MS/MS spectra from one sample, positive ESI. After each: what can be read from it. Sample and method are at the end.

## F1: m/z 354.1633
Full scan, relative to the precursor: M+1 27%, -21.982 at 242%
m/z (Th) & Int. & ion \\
354.1632 & 10000 & precursor \\
170.0421 & 5005 & C5H9NNaO4+ (C9H16N2O2 lost) \\
152.0317 & 3489 & C5H7NNaO3+ \\
225.1220 & 2788 &  \\
110.0707 & 2122 & C5H8N3+ \\
86.0956 & 1343 & C5H12N+ \\
207.9633 & 1298 &  \\
84.0808 & 1227 & C5H10N+ \\
What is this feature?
C14H25N3NaO6+; most likely C14H25N3O6 as [M+Na]+. No structure assigned. Estimated probability 0.98. Elutes at 8.8 min. Energy setting: 50.

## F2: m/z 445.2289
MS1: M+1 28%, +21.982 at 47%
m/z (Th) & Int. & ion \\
70.0650 & 10000 & C4H8N+ \\
245.1132 & 1832 & C10H17N2O5+ \\
86.0963 & 1105 & C5H12N+ \\
173.1297 & 951 &  \\
84.0806 & 698 & C5H10N+ \\
84.0331 & 611 &  \\
159.1973 & 556 &  \\
277.9527 & 511 &  \\
What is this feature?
C19H33N4O8+; most likely C19H32N4O8 as [M+H]+. No structure assigned. Estimated probability 0.99. Elutes at 8.8 min. Energy setting: 50.

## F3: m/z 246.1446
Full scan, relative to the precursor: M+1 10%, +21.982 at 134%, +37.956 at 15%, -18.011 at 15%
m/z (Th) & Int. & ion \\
72.0807 & 10000 & C4H10N+ (C6H10N2O4 lost) \\
86.0963 & 8076 & C5H12N+ (C5H8N2O4 lost) \\
84.0806 & 4155 & C5H10N+ (C5H10N2O4 lost) \\
87.0997 & 3499 &  \\
187.0972 & 3394 & C9H15O4+ (CH5N3 lost) \\
143.1181 & 2563 & C7H15N2O+ (C3H5NO3 lost) \\
70.0650 & 1970 & C4H8N+ (C6H12N2O4 lost) \\
159.1021 & 1482 & C8H15O3+ (C2H5N3O lost) \\
246.1456 & 1326 & precursor \\
130.0861 & 1321 & C6H12NO2+ (C4H8N2O2 lost) \\
186.0956 & 1166 &  \\
69.0705 & 1122 & C5H9+ (C5H11N3O4 lost) \\
70.0288 & 1024 & C3H4NO+ (C7H16N2O3 lost) \\
157.0871 & 1004 &  \\
155.0820 & 978 & C7H11N2O2+ (C3H9NO2 lost) \\
Annotation?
C10H20N3O4+; most likely C10H19N3O4 as [M+H]+. No structure assigned. Estimated probability 0.98. Elutes at 8.8 min. Energy setting: 50.

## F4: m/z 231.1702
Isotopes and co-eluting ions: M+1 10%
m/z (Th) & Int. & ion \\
72.0807 & 10000 & C4H10N+ (C7H13NO3 lost) \\
86.0963 & 8433 & C5H12N+ (C6H11NO3 lost) \\
55.0541 & 1681 & C4H7+ (C7H16N2O3 lost) \\
70.0650 & 939 & C4H8N+ (C7H15NO3 lost) \\
69.0698 & 789 &  \\
Identity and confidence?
C11H22N2O3, seen as [M+H]+. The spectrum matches ValylIsoleucine, CCC(C)C(NC(=O)C(N)C(C)C)C(=O)O (MSI level 2). Isomers are not excluded. Elutes at 8.8 min. Energy setting: 50.

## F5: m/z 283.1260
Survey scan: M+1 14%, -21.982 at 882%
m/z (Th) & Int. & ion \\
170.0421 & 10000 & C5H9NNaO4+ (C6H11NO lost) \\
283.1259 & 9155 & precursor \\
152.0314 & 7163 & C5H7NNaO3+ (C6H13NO2 lost) \\
110.0712 & 1570 &  \\
154.0838 & 1290 & C6H13NNaO2+ (C5H7NO3 lost) \\
136.0750 & 1261 & C8H10NO+ (C3H10NNaO4 lost) \\
173.9731 & 898 &  \\
58.9583 & 819 &  \\
109.0764 & 799 & C6H9N2+ (C5H11NaO5 lost) \\
59.9391 & 767 &  \\
Identity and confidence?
C11H20N2NaO5+; most likely C11H20N2O5 as [M+Na]+. No structure assigned. Estimated probability 0.99. Elutes at 8.8 min. Energy setting: 50.

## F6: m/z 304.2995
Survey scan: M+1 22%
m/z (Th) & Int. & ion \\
91.0541 & 10000 & C7H7+ \\
58.0650 & 3691 & C3H8N+ \\
304.3003 & 3274 & precursor \\
212.2372 & 1754 & C14H30N+ (C7H8 lost) \\
What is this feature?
[M]+ of C21H38N: Benzododecinium, CCCCCCCCCCCC[N+](C)(C)Cc1ccccc1, or an isomer much like it. Estimated probability 0.97. Elutes at 8.8 min. Energy setting: 50.
Structure candidates for C21H38N [M]+, most likely first: Benzododecinium, CCCCCCCCCCCC[N+](C)(C)Cc1ccccc1: 0.97; not listed: 0.03

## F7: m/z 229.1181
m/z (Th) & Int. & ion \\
70.0650 & 10000 & C4H8N+ (C6H9NO4 lost) \\
183.1125 & 772 & C9H15N2O2+ (CH2O2 lost) \\
137.1072 & 753 & C8H13N2+ (C2H4O4 lost) \\
What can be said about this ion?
C10H17N2O4+; most likely C10H16N2O4 as [M+H]+. No structure assigned. Class: Carboxylic acids and derivatives. Estimated probability 0.94. Elutes at 8.9 min. Energy setting: 50.

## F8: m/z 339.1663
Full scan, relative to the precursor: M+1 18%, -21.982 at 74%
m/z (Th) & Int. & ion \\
164.0818 & 10000 & C8H10N3O+ (C7H13NO4 lost) \\
134.0711 & 4077 & C7H8N3+ \\
147.0552 & 3647 & C8H7N2O+ (C7H16N2O4 lost) \\
136.0866 & 3484 & C7H10N3+ \\
119.0607 & 2910 & C7H7N2+ \\
107.0602 & 2498 & C6H7N2+ \\
122.0716 & 2242 & C6H8N3+ \\
121.0761 & 2072 & C7H9N2+ \\
135.0552 & 1565 & C7H7N2O+ \\
95.0607 & 1396 & C5H7N2+ \\
293.1609 & 1202 & C14H21N4O3+ (CH2O2 lost) \\
153.0663 & 1129 & C7H9N2O2+ (C8H14N2O3 lost) \\
169.0591 & 1104 &  \\
145.0394 & 1079 & C8H5N2O+ (C7H18N2O4 lost) \\
92.0495 & 943 & C6H6N+ \\
180.0752 & 854 &  \\
84.0812 & 837 & C5H10N+ \\
109.0757 & 683 & C6H9N2+ \\
339.1662 & 655 & precursor \\
294.1384 & 573 &  \\
245.8116 & 537 &  \\
Best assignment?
C15H23N4O5+; most likely C15H22N4O5 as [M+H]+. No structure assigned. Estimated probability 0.91. Elutes at 8.9 min. Energy setting: 50.

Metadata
MS platform: Thermo Orbitrap Exploris 240
This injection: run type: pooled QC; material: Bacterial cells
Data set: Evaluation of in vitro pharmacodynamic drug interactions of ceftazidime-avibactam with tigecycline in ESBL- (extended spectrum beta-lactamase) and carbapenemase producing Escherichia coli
